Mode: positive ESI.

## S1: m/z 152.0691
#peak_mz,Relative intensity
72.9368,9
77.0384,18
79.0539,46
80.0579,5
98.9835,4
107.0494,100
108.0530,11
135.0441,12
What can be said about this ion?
Composition C8H10NO2+; not identified further. (p = 1.00). RT 630 s.
Fragment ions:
77.0384: C6H5+ (loss of C2H5NO2)
79.0539: C6H7+ (loss of C2H3NO2)
107.0494: C7H7O+ (loss of CH3NO)
135.0441: C8H7O2+ (loss of NH3)

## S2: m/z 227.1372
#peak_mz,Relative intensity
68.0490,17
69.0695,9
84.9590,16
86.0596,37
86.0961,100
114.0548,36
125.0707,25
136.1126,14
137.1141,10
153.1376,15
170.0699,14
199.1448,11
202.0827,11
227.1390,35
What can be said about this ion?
C11H19N2O3+; most likely C11H18N2O3 as [M+H]+. No structure assigned. (p = 0.94). RT 632 s.
Fragment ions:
68.0490: C4H6N+ (loss of C7H13NO3)
69.0695: C5H9+ (loss of C6H10N2O3)
86.0596: C4H8NO+ (loss of C7H11NO2)
86.0961: C5H12N+ (loss of C6H7NO3)
114.0548: C5H8NO2+ (loss of C6H11NO)
125.0707: C6H9N2O+ (loss of C5H10O2)
136.1126: C9H14N+ (loss of C2H5NO3)
199.1448: C10H19N2O2+ (loss of CO)
227.1390: precursor
Possible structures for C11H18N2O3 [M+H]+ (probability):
cyclo(L-Leu-L-4-Hyp), CC(C)CC1NC(=O)C2CC(O)CN2C1=O, p=16%
CCC(C)C1NC(=O)C2CC(O)CN2C1=O, p=13%
CC(C)CC1NC(=O)C2C(O)CCN2C1=O, p=10%
CCC(C)C1NC(=O)C2C(O)CCN2C1=O, p=9%
CCC(C)C1NC(=O)C2CCC(O)N2C1=O, p=5%
not listed, p=47%

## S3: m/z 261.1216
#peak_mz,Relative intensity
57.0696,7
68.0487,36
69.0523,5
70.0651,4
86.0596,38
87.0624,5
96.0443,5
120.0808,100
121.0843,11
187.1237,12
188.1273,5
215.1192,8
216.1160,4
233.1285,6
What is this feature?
C14H17N2O3+; most likely C14H16N2O3 as [M+H]+. No structure assigned. Class: Carboxylic acids and derivatives. (p = 0.92). RT 662 s.
Fragment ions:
57.0696: C4H9+
68.0487: C4H6N+ (loss of C10H11NO3)
70.0651: C4H8N+ (loss of C10H9NO3)
86.0596: C4H8NO+ (loss of C10H9NO2)
96.0443: C5H6NO+ (loss of C9H11NO2)
120.0808: C8H10N+ (loss of C6H7NO3)
187.1237: C12H15N2+ (loss of C2H2O3)
215.1192: C13H15N2O+ (loss of CH2O2)
233.1285: C13H17N2O2+ (loss of CO)
Possible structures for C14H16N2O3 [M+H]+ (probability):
cyclo(Phe-4-Hyp), O=C1C(Cc2ccccc2)N=C(O)C2CC(O)CN12, p=25%
cyclo(-L-Phe-D-6-Hyp), O=C1C(Cc2ccccc2)N=C(O)C2(O)CCCN12, p=21%
3S-hydroxylcyclo(S-Pro-S-Phe), O=C1NC(Cc2ccccc2)C(=O)N2C(O)CCC12, p=15%
not listed, p=39%

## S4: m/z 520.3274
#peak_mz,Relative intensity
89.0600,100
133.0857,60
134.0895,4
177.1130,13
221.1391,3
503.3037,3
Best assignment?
[M+NH4]+ of C22H46O12: undecaethylene glycol, OCCOCCOCCOCCOCCOCCOCCOCCOCCOCCOCCO. Class: Organooxygen compounds. (p = 0.96). RT 693 s.
Fragment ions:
89.0600: C4H9O2+
133.0857: C6H13O3+
177.1130: C8H17O4+
Possible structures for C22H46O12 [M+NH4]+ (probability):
undecaethylene glycol, OCCOCCOCCOCCOCCOCCOCCOCCOCCOCCOCCO, p=96%
not listed, p=4%

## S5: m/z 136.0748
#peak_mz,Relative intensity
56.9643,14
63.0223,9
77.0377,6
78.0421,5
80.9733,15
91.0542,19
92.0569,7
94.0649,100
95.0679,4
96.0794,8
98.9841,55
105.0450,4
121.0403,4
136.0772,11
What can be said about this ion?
Composition C8H10NO+; not identified further. (p = 0.99). RT 703 s.
Fragment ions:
63.0223: C5H3+ (loss of C3H7NO)
77.0377: C6H5+ (loss of C2H5NO)
91.0542: C7H7+ (loss of CH3NO)
94.0649: C6H8N+ (loss of C2H2O)
136.0772: precursor

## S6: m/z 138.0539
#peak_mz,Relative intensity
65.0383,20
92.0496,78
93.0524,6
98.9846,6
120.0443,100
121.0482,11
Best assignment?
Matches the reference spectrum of 2-Aminobenzoic acid. Formula C7H7NO2, ion [M+H]+, structure Nc1ccccc1C(=O)O. Stereochemistry is not determined. RT 783 s.
Fragment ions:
65.0383: C5H5+ (loss of C2H3NO2)
92.0496: C6H6N+ (loss of CH2O2)
120.0443: C7H6NO+ (loss of H2O)

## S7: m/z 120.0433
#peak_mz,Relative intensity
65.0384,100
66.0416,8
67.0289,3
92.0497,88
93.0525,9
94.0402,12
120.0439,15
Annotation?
Composition C7H6NO+; not identified further. (p = 1.00). RT 787 s.
Fragment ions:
65.0384: C5H5+ (loss of C2HNO)
92.0497: C6H6N+ (loss of CO)
120.0439: precursor

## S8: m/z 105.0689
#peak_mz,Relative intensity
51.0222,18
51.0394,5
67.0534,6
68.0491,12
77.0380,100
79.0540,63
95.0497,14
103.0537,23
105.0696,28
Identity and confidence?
Composition C8H9+; not identified further. (p = 1.00). RT 862 s.
Fragment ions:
51.0222: C4H3+ (loss of C4H6)
67.0534: C5H7+ (loss of C3H2)
77.0380: C6H5+ (loss of C2H4)
79.0540: C6H7+ (loss of C2H2)
105.0696: precursor

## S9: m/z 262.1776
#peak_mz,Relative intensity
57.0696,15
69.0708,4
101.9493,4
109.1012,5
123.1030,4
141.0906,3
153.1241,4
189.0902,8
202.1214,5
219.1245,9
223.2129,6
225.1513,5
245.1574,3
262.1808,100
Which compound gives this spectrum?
Composition C16H24NO2+; not identified further. (p = 0.95). RT 898 s.
Fragment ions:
57.0696: C4H9+
69.0708: C5H9+ (loss of C11H15NO2)
109.1012: C8H13+ (loss of C8H11NO2)
141.0906: C8H13O2+ (loss of C8H11N)
189.0902: C12H13O2+ (loss of C4H11N)
219.1245: C13H17NO2+•
225.1513: C16H19N+•
262.1808: precursor

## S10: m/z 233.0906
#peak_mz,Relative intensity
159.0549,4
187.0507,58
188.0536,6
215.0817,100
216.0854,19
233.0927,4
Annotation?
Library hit: nalidixic acid; C12H12N2O3; [M+H]+; CCn1cc(C(=O)O)c(=O)c2ccc(C)nc21. No standard was run, so an isomer is possible. RT 1040 s.
Fragment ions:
159.0549: C9H7N2O+ (loss of C3H6O2)
187.0507: C10H7N2O2+ (loss of C2H6O)
215.0817: C12H11N2O2+ (loss of H2O)
233.0927: precursor

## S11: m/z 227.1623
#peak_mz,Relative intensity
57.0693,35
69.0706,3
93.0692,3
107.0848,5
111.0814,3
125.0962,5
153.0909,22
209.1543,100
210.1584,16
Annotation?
Composition C13H23O3+; not identified further. (p = 1.00). RT 1050 s.
Fragment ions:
57.0693: C4H9+ (loss of C9H14O3)
107.0848: C8H11+ (loss of C5H12O3)
125.0962: C8H13O+ (loss of C5H10O2)
153.0909: C9H13O2+ (loss of C4H10O)
209.1543: C13H21O2+ (loss of H2O)

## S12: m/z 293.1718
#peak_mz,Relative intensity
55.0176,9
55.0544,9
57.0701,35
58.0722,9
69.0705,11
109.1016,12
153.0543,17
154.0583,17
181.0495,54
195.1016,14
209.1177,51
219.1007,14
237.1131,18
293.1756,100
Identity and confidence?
Composition C17H25O4+; not identified further. (p = 0.97). RT 1173 s.
Fragment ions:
55.0176: C3H3O+
55.0544: C4H7+
57.0701: C4H9+
69.0705: C5H9+
109.1016: C8H13+ (loss of C9H12O4)
153.0543: C8H9O3+ (loss of C9H16O)
181.0495: C9H9O4+ (loss of C8H16)
195.1016: C11H15O3+ (loss of C6H10O)
209.1177: C12H17O3+ (loss of C5H8O)
219.1007: C13H15O3+ (loss of C4H10O)
237.1131: C13H17O4+ (loss of C4H8)
293.1756: precursor

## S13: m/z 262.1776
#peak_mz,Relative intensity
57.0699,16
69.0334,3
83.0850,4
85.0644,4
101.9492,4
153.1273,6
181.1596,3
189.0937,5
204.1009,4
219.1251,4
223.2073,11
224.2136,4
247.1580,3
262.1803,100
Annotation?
Composition C16H24NO2+; not identified further. (p = 0.96). RT 1201 s.
Fragment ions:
57.0699: C4H9+
69.0334: C4H5O+ (loss of C12H19NO)
83.0850: C6H11+ (loss of C10H13NO2)
85.0644: C5H9O+ (loss of C11H15NO)
153.1273: C10H17O+ (loss of C6H7NO)
181.1596: C12H21O+ (loss of C4H3NO)
219.1251: C13H17NO2+•
247.1580: C15H21NO2+•
262.1803: precursor

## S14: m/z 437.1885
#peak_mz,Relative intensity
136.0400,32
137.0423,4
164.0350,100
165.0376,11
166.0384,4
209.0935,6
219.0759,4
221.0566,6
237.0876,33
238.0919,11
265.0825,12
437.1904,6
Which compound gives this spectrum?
C21H29N2O8+; most likely C21H28N2O8 as [M+H]+. No structure assigned. Class: Benzene and substituted derivatives. (p = 0.97). RT 1216 s.
Fragment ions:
136.0400: C7H6NO2+
164.0350: C8H6NO3+
219.0759: C11H11N2O3+
221.0566: C10H9N2O4+
237.0876: C11H13N2O4+
265.0825: C12H13N2O5+ (loss of C9H16O3)
437.1904: precursor
Possible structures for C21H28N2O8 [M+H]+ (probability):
Deisovalerylblastmycin, CCCCC1C(=O)OC(C)C(NC(=O)c2cccc(NC=O)c2O)C(=O)OC(C)C1O, p=49%
not listed, p=51%

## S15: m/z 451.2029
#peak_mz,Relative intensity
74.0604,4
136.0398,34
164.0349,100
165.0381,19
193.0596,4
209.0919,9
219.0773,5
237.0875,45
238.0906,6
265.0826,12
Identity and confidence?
C22H31N2O8+; most likely C22H30N2O8 as [M+H]+. No structure assigned. Class: Benzene and substituted derivatives. (p = 0.98). RT 1283 s.
Fragment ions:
74.0604: C3H8NO+
136.0398: C7H6NO2+
164.0349: C8H6NO3+
209.0919: C10H13N2O3+
219.0773: C11H11N2O3+
237.0875: C11H13N2O4+
265.0826: C12H13N2O5+ (loss of C10H18O3)
Possible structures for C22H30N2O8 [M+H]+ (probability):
Urauchimycin A, CCC(C)CC1C(=O)OC(C)C(NC(=O)c2cccc(NC=O)c2O)C(=O)OC(C)C1O, p=16%
Urauchimycin B, CC(C)CCC1C(=O)OC(C)C(NC(=O)c2cccc(NC=O)c2O)C(=O)OC(C)C1O, p=11%
Kitamycin C, CCCCCC1C(=O)OC(C)C(NC(=O)c2cccc(NC=O)c2O)C(=O)OC(C)C1O, p=7%
not listed, p=66%

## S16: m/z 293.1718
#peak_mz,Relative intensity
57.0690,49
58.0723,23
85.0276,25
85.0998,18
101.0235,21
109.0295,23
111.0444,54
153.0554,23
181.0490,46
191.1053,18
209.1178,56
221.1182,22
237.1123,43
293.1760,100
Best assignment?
Composition C17H25O4+; not identified further. (p = 0.97). RT 1337 s.
Fragment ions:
57.0690: C4H9+
85.0276: C4H5O2+
101.0235: C4H5O3+ (loss of C13H20O)
109.0295: C6H5O2+ (loss of C11H20O2)
111.0444: C6H7O2+ (loss of C11H18O2)
153.0554: C8H9O3+ (loss of C9H16O)
181.0490: C9H9O4+ (loss of C8H16)
209.1178: C12H17O3+ (loss of C5H8O)
221.1182: C13H17O3+ (loss of C4H8O)
237.1123: C13H17O4+ (loss of C4H8)
293.1760: precursor

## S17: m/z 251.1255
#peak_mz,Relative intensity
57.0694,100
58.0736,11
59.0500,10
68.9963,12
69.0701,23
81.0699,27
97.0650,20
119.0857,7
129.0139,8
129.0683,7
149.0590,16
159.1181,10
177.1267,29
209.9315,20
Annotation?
C14H19O4+; most likely C14H18O4 as [M+H]+. No structure assigned. (p = 0.94). RT 1379 s.
Fragment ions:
57.0694: C4H9+ (loss of C10H10O4)
59.0500: C3H7O+ (loss of C11H12O3)
68.9963: C3HO2+ (loss of C11H18O2)
69.0701: C5H9+ (loss of C9H10O4)
81.0699: C6H9+ (loss of C8H10O4)
97.0650: C6H9O+ (loss of C8H10O3)
119.0857: C9H11+ (loss of C5H8O4)
149.0590: C9H9O2+ (loss of C5H10O2)
177.1267: C12H17O+ (loss of C2H2O3)
Possible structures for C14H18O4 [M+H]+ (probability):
3,6-ditert-butylfuro[3,2-b]furan-2,5-dione, CC(C)(C)C1=C2OC(=O)C(C(C)(C)C)=C2OC1=O, p=9%
1,4-ditert-butylfuro[3,4-c]furan-3,6-dione, CC(C)(C)C1=C2C(=O)OC(C(C)(C)C)=C2C(=O)O1, p=7%
C=CC1(C)COC(=O)C12OC(C(C)CC)=CC2=O, p=6%
not listed, p=78%

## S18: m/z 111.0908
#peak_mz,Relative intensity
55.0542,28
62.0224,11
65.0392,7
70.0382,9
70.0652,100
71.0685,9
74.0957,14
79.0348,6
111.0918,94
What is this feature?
Composition C6H11N2+; not identified further. (p = 1.00). RT 1410 s.
Fragment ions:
55.0542: C4H7+ (loss of C2H4N2)
65.0392: C5H5+ (loss of CH6N2)
70.0652: C4H8N+ (loss of C2H3N)
111.0918: precursor

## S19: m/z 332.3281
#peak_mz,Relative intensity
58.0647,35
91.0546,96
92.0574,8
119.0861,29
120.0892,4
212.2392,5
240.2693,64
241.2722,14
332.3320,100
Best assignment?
Composition C23H42N+; not identified further. Class: Benzene and substituted derivatives. (p = 1.00). RT 1469 s.
Fragment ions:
58.0647: C3H8N+
91.0546: C7H7+
119.0861: C9H11+
240.2693: C16H34N+ (loss of C7H8)
332.3320: precursor

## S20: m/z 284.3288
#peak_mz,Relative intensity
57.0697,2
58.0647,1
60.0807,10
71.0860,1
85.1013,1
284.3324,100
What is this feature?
C19H42N+; most likely C19H42N as [M]+. No structure assigned. Class: Organonitrogen compounds. (p = 1.00). RT 1481 s.
Fragment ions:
57.0697: C4H9+
58.0647: C3H8N+
60.0807: C3H10N+
71.0860: C5H11+
85.1013: C6H13+ (loss of C13H29N)
284.3324: precursor
Possible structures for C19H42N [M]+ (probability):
cetrimonium, CCCCCCCCCCCCCCCC[N+](C)(C)C, p=18%
not listed, p=82%

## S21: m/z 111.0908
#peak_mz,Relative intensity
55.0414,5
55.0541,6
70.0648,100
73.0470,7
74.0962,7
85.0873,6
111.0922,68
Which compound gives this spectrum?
Composition C6H11N2+; not identified further. (p = 1.00). RT 1518 s.
Fragment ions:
55.0541: C4H7+ (loss of C2H4N2)
70.0648: C4H8N+ (loss of C2H3N)
111.0922: precursor

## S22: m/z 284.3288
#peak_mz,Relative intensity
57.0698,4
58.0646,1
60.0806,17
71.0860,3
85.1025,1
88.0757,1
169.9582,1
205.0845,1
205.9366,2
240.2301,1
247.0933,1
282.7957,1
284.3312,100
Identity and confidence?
C19H42N+; most likely C19H42N as [M]+. No structure assigned. (p = 0.98). RT 1541 s.
Fragment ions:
57.0698: C4H9+
60.0806: C3H10N+
71.0860: C5H11+
284.3312: precursor
Possible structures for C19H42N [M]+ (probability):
cetrimonium, CCCCCCCCCCCCCCCC[N+](C)(C)C, p=17%
not listed, p=83%

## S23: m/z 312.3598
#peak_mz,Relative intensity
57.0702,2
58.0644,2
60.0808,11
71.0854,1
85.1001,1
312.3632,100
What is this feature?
Composition C21H46N+; not identified further. Class: Organonitrogen compounds. (p = 1.00). RT 1545 s.
Fragment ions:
57.0702: C4H9+
58.0644: C3H8N+
60.0808: C3H10N+
71.0854: C5H11+
312.3632: precursor

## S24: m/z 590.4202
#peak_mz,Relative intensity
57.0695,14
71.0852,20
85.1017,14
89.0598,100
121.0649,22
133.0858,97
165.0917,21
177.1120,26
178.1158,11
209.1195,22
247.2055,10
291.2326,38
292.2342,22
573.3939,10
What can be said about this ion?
Composition C31H60NO9+; not identified further. (p = 1.00). RT 1645 s.
Fragment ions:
57.0695: C4H9+
71.0852: C5H11+
85.1017: C6H13+
121.0649: C8H9O+
165.0917: C10H13O2+
209.1195: C15H15N+•
247.2055: C17H27O+
291.2326: C19H31O2+

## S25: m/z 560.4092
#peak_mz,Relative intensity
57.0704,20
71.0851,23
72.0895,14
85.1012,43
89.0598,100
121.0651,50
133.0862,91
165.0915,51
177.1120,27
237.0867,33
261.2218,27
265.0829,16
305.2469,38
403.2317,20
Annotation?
C30H58NO8+; most likely C30H54O8 as [M+NH4]+. No structure assigned. (p = 0.94). RT 1684 s.
Fragment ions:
57.0704: C4H9+
71.0851: C5H11+
85.1012: C6H13+
121.0651: C8H9O+
165.0915: C10H13O2+
261.2218: C18H29O+
305.2469: C20H33O2+
403.2317: C20H35O8+ (loss of C10H23N)

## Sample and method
Organism or sample type: Streptomyces sp.
Strain: CBMAI 2043
Material: culture broth
Project: Endophytic Streptomyces sp. CBMAI 2043
Keywords: Streptomyces, endophytic, Citrus
Repository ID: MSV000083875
